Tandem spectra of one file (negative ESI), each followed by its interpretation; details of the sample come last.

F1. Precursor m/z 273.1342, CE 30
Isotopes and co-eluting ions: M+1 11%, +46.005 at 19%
s (> 30 %) | 59.0139 [C2H3O2-] / 87.0089 [C3H3O3- (loss of C10H18O3)] / 213.0767 [C10H13O5- (loss of C3H8O)] / 273.1357 [C13H21O6- precursor]
m (5–30 %) | 99.0458 [C5H7O2- (loss of C8H14O4)] / 127.0001 / 140.0973 / 245.9104
Which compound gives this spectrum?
Composition C13H21O6-; not identified further. Estimated probability 0.99. RT 10.5 min.

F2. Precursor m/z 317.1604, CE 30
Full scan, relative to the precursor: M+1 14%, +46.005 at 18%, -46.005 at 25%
s (> 30 %) | 59.0139 [C2H3O2-] / 87.0088 [C3H3O3-] / 99.0452 [C5H7O2-] / 317.1600 [C15H25O7- precursor]
m (5–30 %) | 57.0348 [C3H5O-] / 95.0502 [C6H7O-] / 97.0663 [C6H9O-]
Best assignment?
Ion formula probably C15H25O7-. Estimated probability 0.69. RT 10.5 min.

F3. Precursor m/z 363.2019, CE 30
s (> 30 %) | 57.0349 [C3H5O-] / 59.0140 [C2H3O2-]
m (5–30 %) | 73.0297 [C3H5O2-] / 84.0104 / 107.9297
Best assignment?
Composition C17H31O8-; not identified further. Estimated probability 0.95. RT 10.5 min.

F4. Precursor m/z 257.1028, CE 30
s (> 30 %) | 87.0091 [C3H3O3- (loss of C9H14O3)] / 137.0605 [C8H9O2- (loss of C4H8O4)] / 153.0922 [C9H13O2- (loss of C3H4O4)] / 197.0834 / 213.1126 [C11H17O4- (loss of CO2)] / 213.1494 / 257.1040 [C12H17O6- precursor]
m (5–30 %) | 243.9415
Best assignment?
Composition C12H17O6-; not identified further. Estimated probability 0.93. RT 10.5 min.

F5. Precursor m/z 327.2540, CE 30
s (> 30 %) | 59.0139 [C2H3O2-] / 327.2554 [C19H35O4- precursor]
m (5–30 %) | 57.0345 [C3H5O-] / 62.0505 / 97.0663 [C6H9O-] / 112.0180 / 125.0597 / 237.1574 / 309.2441 [C19H33O3- (loss of H2O)]
What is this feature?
Composition C19H35O4-; not identified further. Estimated probability 0.90. RT 10.5 min.

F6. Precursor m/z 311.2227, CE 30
s (> 30 %) | 223.2077 [C15H27O- (loss of C3H4O3)] / 267.1952 / 311.2223 [C18H31O4- precursor]
Identity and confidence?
Composition C18H31O4-; not identified further. Estimated probability 0.98. RT 10.5 min.

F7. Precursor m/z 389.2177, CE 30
s (> 30 %) | 59.0139 [C2H3O2-]
m (5–30 %) | 139.0766 [C8H11O2-] / 183.1384 [C11H19O2-] / 262.0431
Which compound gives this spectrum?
Composition C19H33O8-; not identified further. Estimated probability 0.93. RT 10.5 min.

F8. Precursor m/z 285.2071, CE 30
s (> 30 %) | 59.0140 [C2H3O2-] / 285.2073 [C16H29O4- precursor]
m (5–30 %) | 87.0092 [C3H3O3- (loss of C13H26O)] / 87.0410 / 160.9100
What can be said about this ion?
Composition C16H29O4-; not identified further. Estimated probability 0.97. RT 10.5 min.

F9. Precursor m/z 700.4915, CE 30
s (> 30 %) | 241.2173 [C15H29O2-] / 279.2330 [C18H31O2-]
m (5–30 %) | 194.9028 / 239.2030 / 251.2028 / 253.2193 / 267.2334 [C17H31O2-] / 269.2500 / 281.2508 / 312.2921 / 363.0153 / 468.4956 / 486.9511
Best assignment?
Likely formula C38H72NO8P ([M-H]-, ion C38H71NO8P-). Class: Glycerophospholipids. Estimated probability 0.99. RT 10.5 min.

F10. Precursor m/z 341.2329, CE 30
s (> 30 %) | 59.0140 [C2H3O2-] / 87.0089 [C3H3O3-] / 109.1125 / 341.2332 [C19H33O5- precursor]
Identity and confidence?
Composition C19H33O5-; not identified further. Estimated probability 0.93. RT 10.5 min.

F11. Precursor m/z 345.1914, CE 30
s (> 30 %) | 59.0138 [C2H3O2-] / 87.0090 [C3H3O3-]
m (5–30 %) | 87.0451 [C4H7O2-] / 113.0614 [C6H9O2-] / 331.6914
Best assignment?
Composition C17H29O7-; not identified further. Estimated probability 0.90. RT 10.5 min.

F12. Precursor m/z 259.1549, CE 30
s (> 30 %) | 59.0138 [C2H3O2-] / 87.0084 [C3H3O3- (loss of C10H20O2)] / 259.1555 [C13H23O5- precursor]
m (5–30 %) | 73.0293 [C3H5O2- (loss of C10H18O3)] / 99.0450 [C5H7O2- (loss of C8H16O3)] / 111.0818 [C7H11O- (loss of C6H12O4)] / 143.0714 [C7H11O3- (loss of C6H12O2)]
Annotation?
Composition C13H23O5-; not identified further. Estimated probability 1.00. RT 10.5 min.

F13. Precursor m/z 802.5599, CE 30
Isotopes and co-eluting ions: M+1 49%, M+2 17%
s (> 30 %) | 253.2182 [C16H29O2-] / 267.2339 [C17H31O2-] / 279.2332 [C18H31O2-] / 281.2501 / 728.5206
m (5–30 %) | 89.0127 / 254.8866 / 368.3902 [C24H50NO-]
What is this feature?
[M+CH3COO]- of PC 16:1_17:1, C41H78NO8P (rule-based lipid annotation). Double-bond positions are not determined. RT 10.5 min.

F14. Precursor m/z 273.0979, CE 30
s (> 30 %) | 57.0348 [C3H5O-] / 59.0139 [C2H3O2-] / 87.0090 [C3H3O3- (loss of C9H14O4)] / 213.0779 [C10H13O5- (loss of C2H4O2)] / 273.0976 [C12H17O7- precursor]
m (5–30 %) | 53.9706 / 101.0232 / 113.0611 [C6H9O2- (loss of C6H8O5)] / 169.0874 [C9H13O3- (loss of C3H4O4)]
What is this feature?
Composition C12H17O7-; not identified further. Estimated probability 0.99. RT 10.5 min.

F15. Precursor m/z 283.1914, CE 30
s (> 30 %) | 99.0450 [C5H7O2- (loss of C11H20O2)] / 239.1661 [C14H23O3- (loss of C2H4O)] / 283.1939 [C16H27O4- precursor]
m (5–30 %) | 83.0501 [C5H7O-] / 239.2015 [C15H27O2- (loss of CO2)]
Best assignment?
Composition C16H27O4-; not identified further. Estimated probability 0.95. RT 10.5 min.

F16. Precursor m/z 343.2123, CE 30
s (> 30 %) | 59.0139 [C2H3O2-]
m (5–30 %) | 90.0163 / 171.1033 [C9H15O3- (loss of C9H16O3)] / 267.2817
What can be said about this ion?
Composition C18H31O6-; not identified further. Estimated probability 0.98. RT 10.5 min.

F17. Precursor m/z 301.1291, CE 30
s (> 30 %) | 59.0138 [C2H3O2-]
m (5–30 %) | 57.0348 [C3H5O-] / 87.0087 [C3H3O3-] / 204.0275 [C7H8O7-•] / 301.1298 [C14H21O7- precursor]
Best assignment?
Composition C14H21O7-; not identified further. Estimated probability 0.98. RT 10.5 min.

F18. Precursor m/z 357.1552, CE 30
s (> 30 %) | 59.0138 [C2H3O2-]
m (5–30 %) | 87.0088 [C3H3O3-] / 113.0608 [C6H9O2-]
What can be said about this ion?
Composition C17H25O8-; not identified further. Estimated probability 0.97. RT 10.5 min.

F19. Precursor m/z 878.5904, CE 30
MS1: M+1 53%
s (> 30 %) | 295.2641 [C19H35O2-] / 301.2173 [C20H29O2-]
m (5–30 %) | 168.0437 [C4H11NO4P-] / 224.0697 [C7H15NO5P-] / 257.2275 [C19H29-] / 302.2218 / 303.2350 / 520.3434 / 804.5530 [C46H79NO8P- (loss of C3H6O2)]
w (≤ 5 %) | 293.2491 [C19H33O2-] / 295.3067 / 296.2684 / 805.5617
Annotation?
[M+CH3COO]- of PC 19:1_20:5, C47H82NO8P (rule-based lipid annotation). RT 10.5 min.

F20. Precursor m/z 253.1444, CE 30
s (> 30 %) | 209.1546 [C13H21O2- (loss of CO2)]
m (5–30 %) | 57.0342 [C3H5O- (loss of C11H16O3)] / 57.0782 / 65.0118
Best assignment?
Likely formula C14H22O4 ([M-H]-, ion C14H21O4-). Estimated probability 0.90. RT 10.5 min.
Possible structures for C14H22O4 [M-H]- (probability): C=C1C(=O)OC(CCCCCCCC)C1C(=O)O, p=0.32 | other, p=0.68

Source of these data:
Instrument: Thermo Orbitrap ID-X Tribrid
Preparation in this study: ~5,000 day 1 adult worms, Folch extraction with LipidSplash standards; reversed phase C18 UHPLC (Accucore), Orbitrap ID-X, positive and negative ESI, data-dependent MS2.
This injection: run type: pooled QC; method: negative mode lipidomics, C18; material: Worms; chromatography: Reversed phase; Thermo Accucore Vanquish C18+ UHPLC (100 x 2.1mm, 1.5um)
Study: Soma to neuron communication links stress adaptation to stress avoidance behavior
